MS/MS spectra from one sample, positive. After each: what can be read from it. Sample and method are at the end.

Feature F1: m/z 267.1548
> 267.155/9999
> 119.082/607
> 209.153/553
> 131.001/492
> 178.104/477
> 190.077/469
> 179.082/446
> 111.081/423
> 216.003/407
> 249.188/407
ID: Not annotated. It comes off at 262 s.

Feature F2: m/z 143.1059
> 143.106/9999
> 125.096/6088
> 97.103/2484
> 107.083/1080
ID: C8H15O2+; most likely C8H14O2 as [M+H]+. No structure assigned. It comes off at 272 s.
Possible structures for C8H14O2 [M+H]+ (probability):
CCCC1CCCC(=O)O1, p=0.11
2-hydroxy-2,5,5-trimethylcyclopentan-1-one, CC1(C)CCC(C)(O)C1=O, p=0.04
gamma-Octanolactone, CCCCC1CCC(=O)O1, p=0.03
3,6-Octanedione, CCC(=O)CCC(=O)CC, p=0.03
not listed, p=0.79
Peaks:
143.106: precursor
125.096: C8H13O+
97.103: C7H13+

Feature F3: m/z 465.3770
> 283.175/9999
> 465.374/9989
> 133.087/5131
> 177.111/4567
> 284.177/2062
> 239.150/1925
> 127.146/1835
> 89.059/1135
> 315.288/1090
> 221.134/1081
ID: C25H53O7+; most likely C25H52O7 as [M+H]+. No structure assigned. Likely class: Organooxygen compounds. It comes off at 397 s.
Possible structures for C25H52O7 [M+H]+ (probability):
CCCCCCCCCCCCCOCCOCCOCCOCCOCCOCCO, p=0.21
CC(C)CCCCCCCCCCOCCOCCOCCOCCOCCOCCO, p=0.12
not listed, p=0.67
Peaks:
465.374: precursor
315.288: C19H39O3+
283.175: C12H27O7+
239.150: C10H23O6+

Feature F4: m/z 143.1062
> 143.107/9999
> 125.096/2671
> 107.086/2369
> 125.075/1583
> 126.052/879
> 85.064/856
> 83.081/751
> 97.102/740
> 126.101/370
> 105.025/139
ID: C8H15O2+; most likely C8H14O2 as [M+H]+. No structure assigned. It comes off at 234 s.
Possible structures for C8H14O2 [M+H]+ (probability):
4,6-dimethyloxepan-2-one, CC1COC(=O)CC(C)C1, p=0.22
gamma-Octanolactone, CCCCC1CCC(=O)O1, p=0.22
5-butan-2-yloxolan-2-one, CCC(C)C1CCC(=O)O1, p=0.07
not listed, p=0.49
Peaks:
143.107: precursor
125.096: C8H13O+
107.086: C8H11+
97.102: C7H13+
85.064: C5H9O+

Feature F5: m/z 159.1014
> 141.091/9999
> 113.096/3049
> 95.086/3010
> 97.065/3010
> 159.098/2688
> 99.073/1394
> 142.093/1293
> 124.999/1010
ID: C8H15O3+; most likely C8H14O3 as [M+H]+. No structure assigned. It comes off at 94 s.
Peaks:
141.091: C8H13O2+
113.096: C7H13O+
97.065: C6H9O+
95.086: C7H11+

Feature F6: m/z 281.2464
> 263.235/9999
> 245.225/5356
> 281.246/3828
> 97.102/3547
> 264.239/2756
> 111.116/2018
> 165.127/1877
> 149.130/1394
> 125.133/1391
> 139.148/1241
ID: Composition C18H33O2+; not identified further. Likely class: Fatty Acyls. It comes off at 371 s.
Peaks:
281.246: precursor
263.235: C18H31O+
245.225: C18H29+
165.127: C11H17O+
139.148: C10H19+
125.133: C9H17+
111.116: C8H15+
97.102: C7H13+

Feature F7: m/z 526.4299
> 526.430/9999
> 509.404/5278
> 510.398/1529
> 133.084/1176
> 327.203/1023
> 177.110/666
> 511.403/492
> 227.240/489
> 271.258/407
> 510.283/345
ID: Composition C27H60NO8+; not identified further. Likely class: Organooxygen compounds. It comes off at 394 s.
Peaks:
526.430: precursor
510.398: C26H56NO8+
509.404: C27H57O8+
327.203: C14H31O8+

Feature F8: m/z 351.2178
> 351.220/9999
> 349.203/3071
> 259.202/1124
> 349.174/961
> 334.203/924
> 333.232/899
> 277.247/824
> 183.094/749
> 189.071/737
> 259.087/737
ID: Unassigned. It comes off at 293 s.

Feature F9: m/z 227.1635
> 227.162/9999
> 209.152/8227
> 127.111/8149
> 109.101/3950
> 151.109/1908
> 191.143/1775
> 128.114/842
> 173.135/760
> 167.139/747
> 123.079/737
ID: Composition C13H23O3+; not identified further. It comes off at 176 s.
Peaks:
227.162: precursor
209.152: C13H21O2+
191.143: C13H19O+
127.111: C8H15O+
123.079: C8H11O+
109.101: C8H13+

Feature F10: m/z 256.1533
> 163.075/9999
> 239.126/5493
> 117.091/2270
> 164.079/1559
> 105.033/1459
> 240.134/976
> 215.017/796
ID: C13H22NO4+; most likely C13H18O4 as [M+NH4]+. No structure assigned. Likely class: Benzene and substituted derivatives. It comes off at 245 s.
Peaks:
239.126: C13H19O4+
163.075: C10H11O2+
117.091: C6H13O2+
105.033: C7H5O+

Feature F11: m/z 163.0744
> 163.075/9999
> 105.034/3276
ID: Composition C10H11O2+; not identified further. May be an in-source fragment. It comes off at 239 s.
Peaks:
163.075: precursor
105.034: C7H5O+

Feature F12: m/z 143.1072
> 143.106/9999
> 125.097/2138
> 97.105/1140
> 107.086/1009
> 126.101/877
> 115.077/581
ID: C8H15O2+; most likely C8H14O2 as [M+H]+. No structure assigned. It comes off at 270 s.
Possible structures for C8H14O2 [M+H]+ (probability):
CCCC1CCCC(=O)O1, p=0.25
4-butyl-2-methylidene-1,3-dioxolane, C=C1OCC(CCCC)O1, p=0.09
5,5-dimethyloxepan-2-one, CC1(C)CCOC(=O)CC1, p=0.06
gamma-Octanolactone, CCCCC1CCC(=O)O1, p=0.06
not listed, p=0.54
Peaks:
143.106: precursor
125.097: C8H13O+
115.077: C6H11O2+
107.086: C8H11+

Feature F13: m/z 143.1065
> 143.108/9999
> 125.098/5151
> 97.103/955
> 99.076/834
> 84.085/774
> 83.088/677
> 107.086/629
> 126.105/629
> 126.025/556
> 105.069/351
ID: Composition C8H15O2+; not identified further. It comes off at 203 s.
Peaks:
143.108: precursor
125.098: C8H13O+
107.086: C8H11+
97.103: C7H13+

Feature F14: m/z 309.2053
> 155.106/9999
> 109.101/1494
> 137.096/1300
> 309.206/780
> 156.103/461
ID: Composition C18H29O4+; not identified further. It comes off at 258 s.
Peaks:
309.206: precursor
155.106: C9H15O2+
137.096: C9H13O+
109.101: C8H13+

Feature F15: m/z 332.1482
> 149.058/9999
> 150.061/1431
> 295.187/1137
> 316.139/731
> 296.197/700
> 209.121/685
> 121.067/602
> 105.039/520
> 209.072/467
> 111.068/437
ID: Composition C18H22NO5+; not identified further. It comes off at 230 s.
Peaks:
149.058: C9H9O2+

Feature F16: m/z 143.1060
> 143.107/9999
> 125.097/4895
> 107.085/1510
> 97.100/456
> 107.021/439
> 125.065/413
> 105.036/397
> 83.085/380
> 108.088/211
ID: C8H15O2+; most likely C8H14O2 as [M+H]+. No structure assigned. Likely class: Lactones. It comes off at 303 s.
Possible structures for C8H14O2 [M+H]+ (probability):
CCCC1CCCC(=O)O1, p=0.20
gamma-Octanolactone, CCCCC1CCC(=O)O1, p=0.12
not listed, p=0.68
Peaks:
143.107: precursor
125.097: C8H13O+
107.085: C8H11+
97.100: C7H13+
83.085: C6H11+

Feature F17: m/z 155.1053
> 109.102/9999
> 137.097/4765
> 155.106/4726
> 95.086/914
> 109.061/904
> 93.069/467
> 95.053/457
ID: C9H15O2+; most likely C9H14O2 as [M+H]+. No structure assigned. It comes off at 267 s.
Possible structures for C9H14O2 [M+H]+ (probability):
2-nonen-4-olide, CCCCCC1C=CC(=O)O1, p=0.43
2-butan-2-yl-2,3-dihydropyran-6-one, CCC(C)C1CC=CC(=O)O1, p=0.05
2-butyl-3-methyl-2H-furan-5-one, CCCCC1OC(=O)C=C1C, p=0.03
not listed, p=0.49
Peaks:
155.106: precursor
137.097: C9H13O+
109.102: C8H13+
95.086: C7H11+
93.069: C7H9+

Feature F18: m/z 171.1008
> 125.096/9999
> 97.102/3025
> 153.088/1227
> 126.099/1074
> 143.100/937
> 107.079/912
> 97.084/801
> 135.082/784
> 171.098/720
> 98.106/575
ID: C9H15O3+; most likely C9H14O3 as [M+H]+. No structure assigned. It comes off at 186 s.
Possible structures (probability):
3,3,6,6-tetramethyloxane-2,5-dione, CC1(C)CC(=O)C(C)(C)OC1=O as [M+H]+, p=0.05
2,2-dimethyl-4-oxocyclohexane-1-carboxylic acid, CC1(C)CC(=O)CCC1C(=O)O as [M+H]+, p=0.04
Azelaic acid, O=C(O)CCCCCCCC(=O)O as [M+H-H2O]+, p=0.04
1,2,2-trimethyl-3-oxocyclopentane-1-carboxylic acid, CC1(C)C(=O)CCC1(C)C(=O)O as [M+H]+, p=0.03
not listed, p=0.84
Peaks:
135.082: C9H11O+
125.096: C8H13O+
97.102: C7H13+

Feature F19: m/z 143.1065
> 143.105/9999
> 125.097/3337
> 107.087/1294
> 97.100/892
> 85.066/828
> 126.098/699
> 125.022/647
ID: C8H15O2+; most likely C8H14O2 as [M+H]+. No structure assigned. Likely class: Lactones. It comes off at 273 s.
Possible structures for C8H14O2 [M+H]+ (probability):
CCCC1CCCC(=O)O1, p=0.20
gamma-Octanolactone, CCCCC1CCC(=O)O1, p=0.12
not listed, p=0.68
Peaks:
143.105: precursor
125.097: C8H13O+
107.087: C8H11+
97.100: C7H13+
85.066: C5H9O+

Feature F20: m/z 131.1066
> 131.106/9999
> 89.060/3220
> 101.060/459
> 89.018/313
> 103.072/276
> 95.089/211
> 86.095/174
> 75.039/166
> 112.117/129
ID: C7H15O2+; most likely C7H14O2 as [M+H]+. No structure assigned. Likely class: Fatty Acyls. It comes off at 243 s.
Possible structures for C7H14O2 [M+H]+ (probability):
2-methylhexanoic acid, CCCCC(C)C(=O)O, p=0.14
Heptanoate, CCCCCCC(=O)O, p=0.14
Methyl hexanoate, CCCCCC(=O)OC, p=0.13
5-methylhexanoic acid, CC(C)CCCC(=O)O, p=0.08
CCCC(C)CC(=O)O, p=0.08
not listed, p=0.43
Peaks:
131.106: precursor
101.060: C5H9O2+

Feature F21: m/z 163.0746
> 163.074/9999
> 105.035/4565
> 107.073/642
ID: Composition C10H11O2+; not identified further. It comes off at 307 s.
Possible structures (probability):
Benzoylacetone, CC(=O)CC(=O)c1ccccc1 as [M+H]+, p=0.08
Allyl benzoate, C=CCOC(=O)c1ccccc1 as [M+H]+, p=0.08
3-hydroxypropyl benzoate, O=C(OCCCO)c1ccccc1 as [M+H-H2O]+, p=0.04
not listed, p=0.80
Peaks:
163.074: precursor
105.035: C7H5O+

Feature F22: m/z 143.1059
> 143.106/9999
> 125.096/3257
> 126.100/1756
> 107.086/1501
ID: C8H15O2+; most likely C8H14O2 as [M+H]+. No structure assigned. It comes off at 332 s.
Possible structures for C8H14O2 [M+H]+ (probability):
gamma-Octanolactone, CCCCC1CCC(=O)O1, p=0.16
octane-2,7-dione, CC(=O)CCCCC(C)=O, p=0.03
1,4-dimethyl-7-oxabicyclo[2.2.1]heptan-2-ol, CC12CCC(C)(O1)C(O)C2, p=0.03
not listed, p=0.78
Peaks:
143.106: precursor
125.096: C8H13O+
107.086: C8H11+

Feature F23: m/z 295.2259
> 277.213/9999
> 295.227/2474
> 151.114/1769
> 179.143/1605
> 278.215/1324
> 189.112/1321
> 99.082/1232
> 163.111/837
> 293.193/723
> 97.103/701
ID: Composition C18H31O3+; not identified further. Likely class: Fatty Acyls. It comes off at 299 s.
Peaks:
295.227: precursor
277.213: C18H29O2+
179.143: C12H19O+
163.111: C11H15O+
99.082: C6H11O+

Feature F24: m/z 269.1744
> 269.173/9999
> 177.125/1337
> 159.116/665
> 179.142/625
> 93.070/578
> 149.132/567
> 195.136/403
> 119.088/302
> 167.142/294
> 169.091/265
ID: Composition C15H25O4+; not identified further. It comes off at 237 s.
Peaks:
269.173: precursor
195.136: C12H19O2+
179.142: C12H19O+
177.125: C12H17O+
167.142: C11H19O+
159.116: C12H15+
149.132: C11H17+
93.070: C7H9+

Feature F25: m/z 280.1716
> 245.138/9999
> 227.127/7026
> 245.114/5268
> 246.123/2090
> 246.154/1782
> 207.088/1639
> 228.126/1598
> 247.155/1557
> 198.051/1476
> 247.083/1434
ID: No confident match or formula. It comes off at 179 s.

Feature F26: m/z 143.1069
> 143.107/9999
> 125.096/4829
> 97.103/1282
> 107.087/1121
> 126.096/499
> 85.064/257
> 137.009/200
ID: Composition C8H15O2+; not identified further. Likely class: Lactones. It comes off at 229 s.
Peaks:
143.107: precursor
125.096: C8H13O+
107.087: C8H11+
97.103: C7H13+
85.064: C5H9O+

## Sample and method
Source given for the study: environmental samples
Acquired on: maXis
Treatment: cadaver decomposition
Setting: semi-arid steppe facility
Material: soil swab near human cadaver
Method: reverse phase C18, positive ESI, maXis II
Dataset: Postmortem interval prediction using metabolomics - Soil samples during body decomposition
